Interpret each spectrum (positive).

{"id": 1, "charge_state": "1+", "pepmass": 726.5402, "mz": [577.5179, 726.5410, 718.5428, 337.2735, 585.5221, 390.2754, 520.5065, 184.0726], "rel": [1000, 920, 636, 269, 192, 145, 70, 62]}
The ion is C41H77NO7P+. Class: Glycerophospholipids. tR 414 s.
Annotated peaks: 726.5410 = precursor | 585.5221 = C39H69O3+ | 577.5179 = C37H69O4+ | 520.5065 = C34H66NO2+ | 390.2754 = C20H41NO4P+ | 337.2735 = C21H37O3+ | 184.0726 = C5H15NO4P+

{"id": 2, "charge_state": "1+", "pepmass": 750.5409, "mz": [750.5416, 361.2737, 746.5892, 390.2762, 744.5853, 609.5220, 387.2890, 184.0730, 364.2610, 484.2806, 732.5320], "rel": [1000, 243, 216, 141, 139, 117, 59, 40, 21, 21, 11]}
The ion is C43H77NO7P+. Class: Glycerophospholipids. tR 414 s.
Annotated peaks: 750.5416 = precursor | 732.5320 = C43H75NO6P+ | 484.2806 = C25H43NO6P+ | 387.2890 = C25H39O3+ | 361.2737 = C23H37O3+ | 184.0730 = C5H15NO4P+

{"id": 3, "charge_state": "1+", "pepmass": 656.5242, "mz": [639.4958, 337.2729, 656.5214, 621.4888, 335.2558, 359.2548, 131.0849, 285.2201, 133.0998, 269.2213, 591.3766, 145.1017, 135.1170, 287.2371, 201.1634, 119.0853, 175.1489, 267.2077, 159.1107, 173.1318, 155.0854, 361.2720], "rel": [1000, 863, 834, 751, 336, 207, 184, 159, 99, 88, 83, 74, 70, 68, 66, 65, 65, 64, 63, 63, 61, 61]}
Fragments are those of a diacylglycerol. Mass fits DG 38:7, C41H66O5, as [M+NH4]+. tR 416 s.
Annotated peaks: 656.5214 = precursor | 639.4958 = C41H67O5+ | 621.4888 = C41H65O4+ | 361.2720 = C23H37O3+ | 337.2729 = C21H37O3+ | 335.2558 = C21H35O3+ | 287.2371 = C20H31O+ | 285.2201 = C20H29O+ | 201.1634 = C15H21+ | 175.1489 = C13H19+ | 173.1318 = C13H17+ | 155.0854 = C12H11+ | 145.1017 = C11H13+ | 135.1170 = C10H15+ | 131.0849 = C10H11+ | 119.0853 = C9H11+

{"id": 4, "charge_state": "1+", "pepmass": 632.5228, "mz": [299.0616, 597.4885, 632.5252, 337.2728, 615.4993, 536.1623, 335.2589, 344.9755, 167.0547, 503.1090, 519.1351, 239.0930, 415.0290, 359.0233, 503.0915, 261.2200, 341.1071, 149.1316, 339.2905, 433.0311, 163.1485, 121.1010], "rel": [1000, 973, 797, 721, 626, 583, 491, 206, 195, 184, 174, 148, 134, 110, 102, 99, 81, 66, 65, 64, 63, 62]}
DG 18:2_18:3, C39H66O5, [M+NH4]+; diacylglycerol by its class-specific fragments. tR 419 s.
Annotated peaks: 632.5252 = precursor | 615.4993 = C39H67O5+ | 597.4885 = C39H65O4+ | 339.2905 = C21H39O3+ | 337.2728 = C21H37O3+ | 335.2589 = C21H35O3+ | 261.2200 = C18H29O+ | 163.1485 = C12H19+ | 149.1316 = C11H17+ | 121.1010 = C9H13+

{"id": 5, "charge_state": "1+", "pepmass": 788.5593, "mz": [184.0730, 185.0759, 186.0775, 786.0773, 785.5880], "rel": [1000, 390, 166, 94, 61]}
[M+H]+ of PC O-38:8, C46H78NO7P (rule-based lipid annotation). tR 428 s.
Annotated peaks: 184.0730 = C5H15NO4P+

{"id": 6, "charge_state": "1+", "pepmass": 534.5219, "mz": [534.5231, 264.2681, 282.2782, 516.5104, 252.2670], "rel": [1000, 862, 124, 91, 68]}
The ion is C35H68NO2+. Class: Sphingolipids. tR 429 s.
Annotated peaks: 534.5231 = precursor | 516.5104 = C35H66NO+ | 282.2782 = C18H36NO+ | 264.2681 = C18H34N+ | 252.2670 = C17H34N+

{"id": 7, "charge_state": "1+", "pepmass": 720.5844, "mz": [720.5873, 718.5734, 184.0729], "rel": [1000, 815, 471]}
Lipid: PC O-32:0 (C40H82NO7P, [M+H]+). tR 430 s.
Annotated peaks: 720.5873 = precursor | 184.0729 = C5H15NO4P+

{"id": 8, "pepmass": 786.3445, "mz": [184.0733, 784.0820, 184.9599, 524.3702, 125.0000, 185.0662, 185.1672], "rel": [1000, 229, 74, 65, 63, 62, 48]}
No annotation. tR 436 s.

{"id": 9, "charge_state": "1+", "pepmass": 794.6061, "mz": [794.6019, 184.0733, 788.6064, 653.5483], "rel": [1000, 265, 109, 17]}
Level 3: PC O-38:5 | C46H84NO7P | [M+H]+. Only the total of carbons and double bonds is known. tR 442 s.
Annotated peaks: 794.6019 = precursor | 184.0733 = C5H15NO4P+

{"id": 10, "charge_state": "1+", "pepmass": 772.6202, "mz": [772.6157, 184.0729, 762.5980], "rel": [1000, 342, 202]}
Level 3: PC O-36:2 | C44H86NO7P | [M+H]+. Sum composition; the individual chains are not resolved. tR 448 s.
Annotated peaks: 772.6157 = precursor | 184.0729 = C5H15NO4P+

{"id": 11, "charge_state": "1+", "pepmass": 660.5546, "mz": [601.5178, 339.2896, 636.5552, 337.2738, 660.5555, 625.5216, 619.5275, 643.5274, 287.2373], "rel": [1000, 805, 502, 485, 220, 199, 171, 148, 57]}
The ion is C41H74NO5+. Class: Glycerolipids. tR 462 s.
Annotated peaks: 660.5555 = precursor | 643.5274 = C41H71O5+ | 625.5216 = C41H69O4+ | 619.5275 = C39H71O5+ | 601.5178 = C39H69O4+ | 339.2896 = C21H39O3+ | 337.2738 = C21H37O3+ | 287.2373 = C20H31O+

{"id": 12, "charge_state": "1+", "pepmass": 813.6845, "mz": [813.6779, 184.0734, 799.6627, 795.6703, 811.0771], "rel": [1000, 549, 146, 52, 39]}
SM 42:2;O2, C47H93N2O6P, [M+H]+; sphingomyelin by its class-specific fragments. tR 473 s.
Annotated peaks: 813.6779 = precursor | 799.6627 = C46H92N2O6P+ | 795.6703 = C47H92N2O5P+ | 184.0734 = C5H15NO4P+

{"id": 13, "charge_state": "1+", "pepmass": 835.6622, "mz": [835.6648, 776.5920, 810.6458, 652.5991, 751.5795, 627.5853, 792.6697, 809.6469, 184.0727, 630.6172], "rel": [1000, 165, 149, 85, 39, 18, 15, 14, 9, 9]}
[M+Na]+ of SM 42:2;O2, C47H93N2O6P. tR 479 s.
Annotated peaks: 835.6648 = precursor | 776.5920 = C44H84NNaO6P+

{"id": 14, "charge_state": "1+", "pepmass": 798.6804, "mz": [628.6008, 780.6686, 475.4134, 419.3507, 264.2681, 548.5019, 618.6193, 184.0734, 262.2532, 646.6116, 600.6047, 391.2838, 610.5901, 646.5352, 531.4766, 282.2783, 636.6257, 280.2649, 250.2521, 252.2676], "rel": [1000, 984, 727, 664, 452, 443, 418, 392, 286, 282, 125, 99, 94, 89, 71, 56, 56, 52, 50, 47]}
hexosylceramide; HexCer 41:1;O2; C47H91NO8; [M+H]+. tR 494 s.
Annotated peaks: 780.6686 = C47H90NO7+ | 646.6116 = C42H80NO3+ | 636.6257 = C41H82NO3+ | 618.6193 = C41H80NO2+ | 600.6047 = C41H78NO+ | 548.5019 = C35H66NO3+ | 419.3507 = C27H47O3+ | 391.2838 = C24H39O4+ | 282.2783 = C18H36NO+ | 280.2649 = C18H34NO+ | 264.2681 = C18H34N+ | 262.2532 = C18H32N+ | 252.2676 = C17H34N+ | 250.2521 = C17H32N+

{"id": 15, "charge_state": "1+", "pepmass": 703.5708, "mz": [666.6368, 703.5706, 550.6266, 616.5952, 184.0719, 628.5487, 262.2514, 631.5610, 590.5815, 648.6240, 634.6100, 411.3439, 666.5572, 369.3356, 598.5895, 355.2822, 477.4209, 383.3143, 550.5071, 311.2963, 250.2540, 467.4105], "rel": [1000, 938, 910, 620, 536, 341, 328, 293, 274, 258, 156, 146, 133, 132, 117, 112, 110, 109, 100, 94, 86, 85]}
[M+H]+ of SM 34:1;O2, C39H79N2O6P (rule-based lipid annotation). Only the total of carbons and double bonds is known. tR 501 s.
Annotated peaks: 703.5706 = precursor | 550.6266 = C38H80N+ | 477.4209 = C26H58N2O3P+ | 369.3356 = C23H45O3+ | 311.2963 = C20H39O2+ | 262.2514 = C18H32N+ | 250.2540 = C17H32N+ | 184.0719 = C5H15NO4P+

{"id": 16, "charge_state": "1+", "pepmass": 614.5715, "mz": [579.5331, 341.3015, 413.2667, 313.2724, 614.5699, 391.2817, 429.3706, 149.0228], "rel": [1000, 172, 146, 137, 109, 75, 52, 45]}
Tentative composition C37H76NO5+. tR 508 s.
Annotated peaks: 614.5699 = precursor | 579.5331 = C37H71O4+ | 313.2724 = C19H37O3+

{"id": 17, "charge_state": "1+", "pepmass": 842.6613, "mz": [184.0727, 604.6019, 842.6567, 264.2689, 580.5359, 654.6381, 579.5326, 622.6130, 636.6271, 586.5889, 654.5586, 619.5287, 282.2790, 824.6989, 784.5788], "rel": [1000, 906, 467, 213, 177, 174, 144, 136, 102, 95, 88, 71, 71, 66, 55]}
[M+H]+ of PC 40:2, C48H92NO8P (rule-based lipid annotation). Only the total of carbons and double bonds is known. tR 509 s.
Annotated peaks: 842.6567 = precursor | 784.5788 = C44H83NO8P+ | 654.6381 = C41H84NO4+ | 654.5586 = C39H77NO4P+ | 636.6271 = C41H82NO3+ | 622.6130 = C40H80NO3+ | 619.5287 = C39H71O5+ | 604.6019 = C40H78NO2+ | 586.5889 = C40H76NO+ | 579.5326 = C37H71O4+ | 282.2790 = C18H36NO+ | 264.2689 = C18H34N+ | 184.0727 = C5H15NO4P+

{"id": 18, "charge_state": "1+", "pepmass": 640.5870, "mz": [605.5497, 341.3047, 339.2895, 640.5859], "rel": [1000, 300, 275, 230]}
Level 3: DG 18:0_18:1 | C39H74O5 | [M+NH4]+. Double-bond positions are not determined. tR 510 s.
Annotated peaks: 640.5859 = precursor | 605.5497 = C39H73O4+ | 341.3047 = C21H41O3+ | 339.2895 = C21H39O3+

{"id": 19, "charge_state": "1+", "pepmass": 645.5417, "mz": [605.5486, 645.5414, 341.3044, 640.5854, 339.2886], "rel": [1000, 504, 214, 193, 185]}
Ion C39H74NaO5+, likely [M+Na]+ of C39H74O5; structure open. Class: Glycerolipids. tR 510 s.
Annotated peaks: 645.5414 = precursor | 341.3044 = C21H41O3+

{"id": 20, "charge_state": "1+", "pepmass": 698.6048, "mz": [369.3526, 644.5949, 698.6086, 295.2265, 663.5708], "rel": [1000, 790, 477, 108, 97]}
The ion is C45H80NO4+. Class: Steroids and steroid derivatives. tR 513 s.
Annotated peaks: 698.6086 = precursor | 663.5708 = C45H75O3+ | 644.5949 = C42H78NO3+ | 369.3526 = C27H45+ | 295.2265 = C18H31O3+

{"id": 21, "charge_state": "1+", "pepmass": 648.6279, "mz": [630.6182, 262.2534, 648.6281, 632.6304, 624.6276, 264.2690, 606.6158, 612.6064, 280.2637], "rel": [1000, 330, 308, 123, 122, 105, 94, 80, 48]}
The ion is C42H82NO3+. tR 522 s.
Annotated peaks: 648.6281 = precursor | 630.6182 = C42H80NO2+ | 612.6064 = C42H78NO+ | 606.6158 = C40H80NO2+ | 280.2637 = C18H34NO+ | 264.2690 = C18H34N+ | 262.2534 = C18H32N+

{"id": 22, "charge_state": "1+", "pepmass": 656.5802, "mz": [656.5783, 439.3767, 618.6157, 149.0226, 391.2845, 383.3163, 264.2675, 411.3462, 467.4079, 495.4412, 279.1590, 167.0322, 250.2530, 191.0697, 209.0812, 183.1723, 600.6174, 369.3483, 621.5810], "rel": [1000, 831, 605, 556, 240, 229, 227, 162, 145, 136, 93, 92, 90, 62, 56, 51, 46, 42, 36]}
The ion is C39H78NO6+. Class: Glycerolipids. tR 526 s.
Annotated peaks: 656.5783 = precursor | 495.4412 = C31H59O4+ | 467.4079 = C29H55O4+ | 439.3767 = C27H51O4+ | 411.3462 = C25H47O4+ | 383.3163 = C23H43O4+ | 279.1590 = C16H23O4+ | 264.2675 = C18H34N+ | 250.2530 = C17H32N+ | 209.0812 = C11H13O4+ | 191.0697 = C11H11O3+ | 149.0226 = C8H5O3+

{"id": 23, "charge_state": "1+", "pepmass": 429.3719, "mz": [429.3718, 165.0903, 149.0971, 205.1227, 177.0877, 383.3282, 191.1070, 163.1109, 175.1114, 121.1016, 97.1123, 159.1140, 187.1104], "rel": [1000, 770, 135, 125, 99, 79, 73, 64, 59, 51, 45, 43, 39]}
The ion is C29H49O2+. Class: Prenol lipids. tR 528 s.
Annotated peaks: 429.3718 = precursor | 383.3282 = C27H43O+ | 205.1227 = C13H17O2+ | 191.1070 = C12H15O2+ | 187.1104 = C13H15O+ | 175.1114 = C12H15O+ | 165.0903 = C10H13O2+ | 163.1109 = C11H15O+ | 149.0971 = C10H13O+ | 121.1016 = C9H13+
Chance of each structure for C29H48O2 [M+H]+: Cc1c(C)c2c(c(C)c1O)CCC(C)(C=CCC(C)CCCC(C)CCCC(C)C)O2, p=0.26 | not listed, p=0.74

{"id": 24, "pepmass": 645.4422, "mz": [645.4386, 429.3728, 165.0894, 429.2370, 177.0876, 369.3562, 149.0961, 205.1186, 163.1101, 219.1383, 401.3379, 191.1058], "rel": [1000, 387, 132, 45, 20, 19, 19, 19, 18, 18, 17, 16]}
No confident match or formula. tR 529 s.

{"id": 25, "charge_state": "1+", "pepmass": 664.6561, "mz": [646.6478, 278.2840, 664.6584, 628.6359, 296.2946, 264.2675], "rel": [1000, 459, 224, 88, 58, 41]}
Ion C43H86NO3+, likely [M+H]+ of C43H85NO3; structure open. Class: Sphingolipids. tR 543 s.
Annotated peaks: 664.6584 = precursor | 646.6478 = C43H84NO2+ | 628.6359 = C43H82NO+ | 296.2946 = C19H38NO+ | 278.2840 = C19H36N+ | 264.2675 = C18H34N+

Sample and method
Study design: Human plasma lipidomics after dietary interventions: a saturated versus monounsaturated fat diet for 4 weeks, or overfeeding for 2 weeks. Runs are mostly individual plasma samples plus reference pooled samples.
Sample metadata: run type: pooled QC
Project: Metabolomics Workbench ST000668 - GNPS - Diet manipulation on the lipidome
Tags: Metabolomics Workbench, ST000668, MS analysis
